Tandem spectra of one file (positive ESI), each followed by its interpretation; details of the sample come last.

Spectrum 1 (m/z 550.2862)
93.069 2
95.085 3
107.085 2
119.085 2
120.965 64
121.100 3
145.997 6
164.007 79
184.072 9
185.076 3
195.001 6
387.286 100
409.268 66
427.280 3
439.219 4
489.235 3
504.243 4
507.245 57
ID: Ion formula C27H46NNaO7P+; adduct and structure open. Class: Glycerophospholipids. Elutes at 983 s.
Annotated peaks: 145.997 C2H6NNaO3P+; 164.007 C2H8NNaO4P+; 195.001 C3H9NaO6P+; 409.268 C25H38NaO3+; 507.245 C25H41NaO7P+ (C2H5N lost)

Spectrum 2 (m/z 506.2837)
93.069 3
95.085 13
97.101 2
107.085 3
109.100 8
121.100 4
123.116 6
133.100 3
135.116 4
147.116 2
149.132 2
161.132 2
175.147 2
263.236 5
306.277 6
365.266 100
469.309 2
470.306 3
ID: Ion formula C24H45NO8P+; adduct and structure open. Class: Glycerophospholipids. Elutes at 992 s.
Annotated peaks: 95.085 C7H11+; 109.100 C8H13+; 123.116 C9H15+; 135.116 C10H15+; 263.236 C18H31O+; 306.277 C20H36NO+; 365.266 C22H37O4+

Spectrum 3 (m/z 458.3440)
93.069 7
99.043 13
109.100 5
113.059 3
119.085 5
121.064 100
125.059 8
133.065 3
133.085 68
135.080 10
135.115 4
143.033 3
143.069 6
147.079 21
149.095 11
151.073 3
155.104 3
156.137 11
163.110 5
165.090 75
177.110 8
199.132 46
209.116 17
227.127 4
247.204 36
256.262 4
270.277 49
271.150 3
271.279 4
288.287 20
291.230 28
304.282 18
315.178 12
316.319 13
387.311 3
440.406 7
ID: Ion formula C25H48NO6+; adduct and structure open. Class: Benzene and substituted derivatives. Elutes at 1016 s.
Annotated peaks: 93.069 C7H9+; 99.043 C5H7O2+; 109.100 C8H13+; 119.085 C9H11+; 121.064 C8H9O+; 125.059 C7H9O2+; 135.080 C9H11O+; 143.069 C7H11O3+; 147.079 C10H11O+; 149.095 C10H13O+; 156.137 C9H18NO+; 163.110 C11H15O+; 165.090 C10H13O2+; 199.132 C11H19O3+; 209.116 C12H17O3+; 247.204 C17H27O+; 270.277 C17H36NO+; 288.287 C17H38NO2+; 304.282 C17H38NO3+; 315.178 C16H27O6+; 316.319 C19H42NO2+

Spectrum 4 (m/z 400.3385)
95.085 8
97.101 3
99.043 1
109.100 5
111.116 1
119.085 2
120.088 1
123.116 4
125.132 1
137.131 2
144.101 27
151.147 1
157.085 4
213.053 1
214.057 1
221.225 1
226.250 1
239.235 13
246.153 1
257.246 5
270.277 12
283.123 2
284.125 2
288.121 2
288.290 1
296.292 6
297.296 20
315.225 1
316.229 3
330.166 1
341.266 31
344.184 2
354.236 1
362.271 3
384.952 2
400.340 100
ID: Ion formula C23H46NO4+; adduct and structure open. Elutes at 1038 s.
Annotated peaks: 95.085 C7H11+; 97.101 C7H13+; 109.100 C8H13+; 111.116 C8H15+; 119.085 C9H11+; 123.116 C9H15+; 125.132 C9H17+; 137.131 C10H17+; 144.101 C7H14NO2+; 157.085 C8H13O3+; 221.225 C16H29+; 239.235 C16H31O+; 257.246 C16H33O2+; 270.277 C17H36NO+; 296.292 C19H38NO+; 341.266 C20H37O4+ (C3H9N lost); 400.340 C23H46NO4+ precursor

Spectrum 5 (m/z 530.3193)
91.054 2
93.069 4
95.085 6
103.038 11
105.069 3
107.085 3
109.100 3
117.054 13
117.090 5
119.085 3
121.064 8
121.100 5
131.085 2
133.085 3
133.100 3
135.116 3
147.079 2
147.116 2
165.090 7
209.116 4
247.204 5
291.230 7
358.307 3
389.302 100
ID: [M+H]+ of LPE 22:4, C27H48NO7P (rule-based lipid annotation). Elutes at 1085 s.
Annotated peaks: 95.085 C7H11+; 103.038 C4H7O3+; 117.054 C5H9O3+; 117.090 C6H13O2+; 121.064 C8H9O+; 121.100 C9H13+; 165.090 C10H13O2+; 247.204 C17H27O+; 291.230 C19H31O2+; 389.302 C25H41O3+

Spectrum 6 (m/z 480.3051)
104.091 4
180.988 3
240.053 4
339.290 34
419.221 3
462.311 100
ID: LPE 18:1, C23H46NO7P, [M+H]+; lysophosphatidylethanolamine by its class-specific fragments. Elutes at 1140 s.

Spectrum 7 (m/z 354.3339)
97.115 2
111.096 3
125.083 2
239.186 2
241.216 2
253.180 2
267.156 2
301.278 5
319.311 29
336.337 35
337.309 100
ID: Ion formula C22H44NO2+; adduct and structure open. Elutes at 1267 s.
Annotated peaks: 337.309 C22H41O2+ (NH3 lost)

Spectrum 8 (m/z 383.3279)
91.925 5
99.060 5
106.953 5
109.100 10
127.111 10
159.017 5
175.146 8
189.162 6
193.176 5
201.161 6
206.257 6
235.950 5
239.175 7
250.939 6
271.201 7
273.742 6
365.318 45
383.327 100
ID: Ion formula C27H43O+; adduct and structure open. Elutes at 1269 s.
Annotated peaks: 109.100 C8H13+; 127.111 C8H15O+; 175.146 C13H19+; 189.162 C14H21+; 201.161 C15H21+; 365.318 C27H41+ (H2O lost); 383.327 C27H43O+ precursor
Structure candidates, most likely first: 24-oxocholesterol (LMST01010133), CC(C)C(=O)CCC(C)C1CCC2C3CC=C4CC(O)CCC4(C)C3CCC12C as [M+H-H2O]+ 0.14; CC(C)CCCC(C)C1CCC2C3=CC=C4CC(O)CCC4(C)C3=CCC21C as [M+H]+ 0.09; CC(CC1CCCC1)C1CCC2C3=CC=C4CC(O)CCC4(C)C3CCC21C as [M+H]+ 0.04; something else 0.73

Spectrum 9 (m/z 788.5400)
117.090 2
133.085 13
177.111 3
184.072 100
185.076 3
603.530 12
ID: C42H79NO10P+; most likely C42H78NO10P as [M+H]+. No structure assigned. Class: Glycerophospholipids. Elutes at 1331 s.
Annotated peaks: 184.072 C5H15NO4P+; 603.530 C39H71O4+

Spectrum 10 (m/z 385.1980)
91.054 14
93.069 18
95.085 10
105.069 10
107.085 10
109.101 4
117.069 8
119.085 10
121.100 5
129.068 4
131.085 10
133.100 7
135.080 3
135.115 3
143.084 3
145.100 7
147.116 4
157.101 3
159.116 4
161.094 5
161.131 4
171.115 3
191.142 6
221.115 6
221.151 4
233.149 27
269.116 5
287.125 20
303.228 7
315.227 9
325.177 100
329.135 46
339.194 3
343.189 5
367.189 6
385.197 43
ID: Ion formula C23H29O5+; adduct and structure open. Elutes at 1352 s.
Annotated peaks: 91.054 C7H7+; 93.069 C7H9+; 95.085 C7H11+; 105.069 C8H9+; 107.085 C8H11+; 117.069 C9H9+; 119.085 C9H11+; 121.100 C9H13+; 131.085 C10H11+; 133.100 C10H13+; 145.100 C11H13+; 161.094 C11H13O+; 191.142 C13H19O+; 221.115 C13H17O3+; 221.151 C14H21O2+; 269.116 C17H17O3+; 287.125 C17H19O4+ (C6H10O lost); 325.177 C21H25O3+ (C2H4O2 lost); 329.135 C19H21O5+ (C4H8 lost); 343.189 C21H27O4+ (C2H2O lost); 367.189 C23H27O4+ (H2O lost); 385.197 C23H29O5+ precursor

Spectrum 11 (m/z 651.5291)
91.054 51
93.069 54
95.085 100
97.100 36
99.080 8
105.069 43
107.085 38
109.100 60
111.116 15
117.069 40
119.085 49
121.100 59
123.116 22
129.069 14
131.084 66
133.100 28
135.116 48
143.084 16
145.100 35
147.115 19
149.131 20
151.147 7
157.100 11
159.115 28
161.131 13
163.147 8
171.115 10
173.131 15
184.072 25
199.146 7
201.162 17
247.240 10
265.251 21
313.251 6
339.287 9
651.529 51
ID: C43H71O4+; most likely C43H72O5 as [M+H-H2O]+. No structure assigned. Class: Glycerolipids. Elutes at 1479 s.
Annotated peaks: 91.054 C7H7+; 93.069 C7H9+; 95.085 C7H11+; 97.100 C7H13+; 99.080 C6H11O+; 105.069 C8H9+; 107.085 C8H11+; 109.100 C8H13+; 111.116 C8H15+; 117.069 C9H9+; 119.085 C9H11+; 121.100 C9H13+; 123.116 C9H15+; 129.069 C10H9+; 131.084 C10H11+; 133.100 C10H13+; 135.116 C10H15+; 143.084 C11H11+; 145.100 C11H13+; 147.115 C11H15+; 149.131 C11H17+; 151.147 C11H19+; 157.100 C12H13+; 159.115 C12H15+; 161.131 C12H17+; 163.147 C12H19+; 171.115 C13H15+; 173.131 C13H17+; 184.072 C9H12O4+•; 199.146 C15H19+; 201.162 C15H21+; 247.240 C18H31+; 265.251 C18H33O+; 313.251 C22H33O+; 339.287 C21H39O3+; 651.529 C43H71O4+ precursor

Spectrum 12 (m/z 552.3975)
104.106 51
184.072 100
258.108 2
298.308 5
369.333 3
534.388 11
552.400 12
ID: Lipid: LPC 20:0 (C28H58NO7P, [M+H]+). Elutes at 1515 s.
Annotated peaks: 104.106 C5H14NO+; 184.072 C5H15NO4P+; 298.308 C19H40NO+; 534.388 C28H57NO6P+ (H2O lost); 552.400 C28H59NO7P+ precursor

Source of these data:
Organism: Homo sapiens
Mass spectrometer: LTQ Orbitrap Velos
Preparation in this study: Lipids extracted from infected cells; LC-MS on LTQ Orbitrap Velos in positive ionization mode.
This injection: treatment: mock infection; strain: 2B4; material: cells; dose: MOI 5; time: 72 h post-infection; method: lipidomics, positive ionization, LTQ Orbitrap Velos
Study: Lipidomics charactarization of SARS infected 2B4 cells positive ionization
